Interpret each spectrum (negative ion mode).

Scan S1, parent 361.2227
57.0345 243 C3H5O-
59.0137 999 C2H3O2-
111.0096 180 C5H3O3-
137.0969 174 C9H13O-
Interpretation: The ion is C18H33O7-. Retention time: 6.5 min. Energy setting: 30.

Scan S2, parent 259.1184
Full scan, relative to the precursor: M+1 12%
57.0347 206 C3H5O-
59.0139 473 C2H3O2-
73.0295 184 C3H5O2-
87.0085 999 C3H3O3-
95.0502 108 C6H7O-
99.0455 163 C5H7O2-
105.0516 112
113.0612 148 C6H9O2-
143.0718 125 C7H11O3-
259.1190 904 C12H19O6- precursor
Interpretation: The ion is C12H19O6-. Retention time: 6.5 min. Energy setting: 30.

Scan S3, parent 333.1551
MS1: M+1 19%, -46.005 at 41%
59.0137 999 C2H3O2-
87.0090 495 C3H3O3-
95.0501 204 C6H7O-
150.1243 196
273.1342 246 C13H21O6-
Interpretation: The ion is C15H25O8-. Retention time: 6.5 min. Energy setting: 30.

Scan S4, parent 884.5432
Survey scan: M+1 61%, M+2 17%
168.0429 53 C4H11NO4P-
203.1803 31
224.0692 37
257.2272 196 C19H29-
258.2313 11
301.2171 999 C20H29O2-
302.2206 72
508.2831 18
526.2938 74 C27H45NO7P-
810.5084 119 C47H73NO8P-
811.5130 24
Interpretation: [M+CH3COO]- of PC 20:5_20:5, C48H76NO8P (rule-based lipid annotation). Retention time: 6.5 min. Energy setting: 30.

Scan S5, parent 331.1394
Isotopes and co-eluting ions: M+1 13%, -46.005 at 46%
51.0481 79
59.0138 999 C2H3O2-
87.0089 84 C3H3O3-
235.1542 82
271.1197 161
Interpretation: The ion is C15H23O8-. Retention time: 6.5 min. Energy setting: 30.

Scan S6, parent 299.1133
59.0138 999 C2H3O2-
73.0290 372 C3H5O2-
87.0087 591 C3H3O3-
119.9631 289
Interpretation: The ion is C14H19O7-. Retention time: 6.5 min. Energy setting: 30.

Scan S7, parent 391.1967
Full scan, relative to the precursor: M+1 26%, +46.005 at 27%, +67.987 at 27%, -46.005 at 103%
57.0346 210 C3H5O-
59.0137 999 C2H3O2-
87.0083 410 C3H3O3-
312.0052 233
Interpretation: The ion is C18H31O9-. Retention time: 6.5 min. Energy setting: 30.

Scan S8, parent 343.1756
52.9245 213
59.0139 999 C2H3O2-
87.0087 497 C3H3O3-
276.2026 212
283.2647 437
Interpretation: The ion is C17H27O7-. Retention time: 6.5 min. Energy setting: 30.

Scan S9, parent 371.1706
59.0135 999 C2H3O2-
87.0090 213 C3H3O3-
143.0710 253 C7H11O3-
Interpretation: The ion is C18H27O8-. Retention time: 6.5 min. Energy setting: 30.

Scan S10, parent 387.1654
59.0138 999 C2H3O2-
87.0086 191 C3H3O3-
127.0408 189 C6H7O3-
221.9508 171
342.8008 136
Interpretation: The ion is C18H27O9-. Retention time: 6.5 min. Energy setting: 30.

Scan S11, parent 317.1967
50.0574 112
57.0345 358 C3H5O-
59.0138 999 C2H3O2-
87.0090 242 C3H3O3-
97.0677 118
99.0451 544 C5H7O2-
113.0614 116 C6H9O2-
132.8742 109
143.0718 171 C7H11O3-
249.8027 120
317.1998 256 C16H29O6- precursor
Interpretation: The ion is C16H29O6-. Retention time: 6.5 min. Energy setting: 30.

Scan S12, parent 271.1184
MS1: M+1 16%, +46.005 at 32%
57.0347 272 C3H5O-
59.0139 339 C2H3O2-
87.0089 517 C3H3O3-
97.0656 318 C6H9O-
110.9721 250
271.1186 999 C13H19O6- precursor
Interpretation: The ion is C13H19O6-. Retention time: 6.5 min. Energy setting: 30.

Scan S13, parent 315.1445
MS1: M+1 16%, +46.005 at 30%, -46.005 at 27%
59.0138 999 C2H3O2-
73.0294 158 C3H5O2-
87.0090 350 C3H3O3-
135.0150 129
268.7449 134
315.1434 264 C15H23O7- precursor
Interpretation: The ion is C15H23O7-. Retention time: 6.5 min. Energy setting: 30.

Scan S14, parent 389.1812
57.0345 64 C3H5O-
59.0138 999 C2H3O2-
87.0085 54 C3H3O3-
99.0452 73 C5H7O2-
Interpretation: The ion is C18H29O9-. Retention time: 6.5 min. Energy setting: 30.

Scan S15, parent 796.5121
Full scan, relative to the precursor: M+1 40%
131.8762 83
213.1847 99
239.2025 405 C15H27O2-
275.2016 999 C18H27O2-
301.2167 131 C20H29O2-
722.4772 232 C40H69NO8P-
Interpretation: Level 3: PC 15:1_18:4 | C41H72NO8P | [M+CH3COO]-. Double-bond positions are not determined. Retention time: 6.5 min. Energy setting: 30.

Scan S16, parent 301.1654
59.0139 999 C2H3O2-
71.0142 162 C3H3O2-
87.0087 464 C3H3O3-
168.9633 169
Interpretation: The ion is C15H25O6-. Retention time: 6.5 min. Energy setting: 30.

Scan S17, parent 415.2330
51.0182 146
57.0344 185 C3H5O-
59.0138 999 C2H3O2-
87.0088 353 C3H3O3-
98.9963 159
99.0452 170 C5H7O2-
143.0721 142 C7H11O3-
260.2925 179
362.1337 153
415.2362 170 C21H35O8- precursor
Interpretation: The ion is C21H35O8-. Retention time: 6.5 min. Energy setting: 30.

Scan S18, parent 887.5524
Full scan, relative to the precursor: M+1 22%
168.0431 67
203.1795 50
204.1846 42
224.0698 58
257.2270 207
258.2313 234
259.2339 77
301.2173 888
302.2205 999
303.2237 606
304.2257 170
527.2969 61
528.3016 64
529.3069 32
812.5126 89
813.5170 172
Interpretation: Unknown. Retention time: 6.5 min. Energy setting: 30.

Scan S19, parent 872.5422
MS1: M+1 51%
103.9234 52
105.9837 57
168.0434 100 C4H11NO4P-
224.0716 62 C14H10NO2-
257.2276 86 C19H29-
281.2495 89 C18H33O2-
287.2024 182 C19H27O2-
289.2169 999 C19H29O2-
291.1964 100 C18H27O3-
301.2169 501 C20H29O2-
302.2225 162
303.2326 436 C20H31O2-
561.2563 65
798.5084 217 C46H73NO8P-
Interpretation: Lipid: PC 39:9 (C47H76NO8P, [M+CH3COO]-). Only the total of carbons and double bonds is known. Retention time: 6.5 min. Energy setting: 30.

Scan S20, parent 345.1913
57.0346 181 C3H5O-
59.0138 999 C2H3O2-
87.0089 276 C3H3O3-
95.0502 161 C6H7O-
113.0609 261 C6H9O2-
267.1219 157
Interpretation: The ion is C17H29O7-. Retention time: 6.5 min. Energy setting: 30.

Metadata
Organism or sample type: Caenorhabditis elegans
Instrument: Thermo Orbitrap ID-X Tribrid
Genotype: wild type
Material: whole worms (day 1 adults)
Method: negative mode lipidomics, C18
Time: day 1 adult
Medium: NGM plates with OP50, 51 mM NaCl
Sample metadata: sample source: C.Elegans tissue
Title: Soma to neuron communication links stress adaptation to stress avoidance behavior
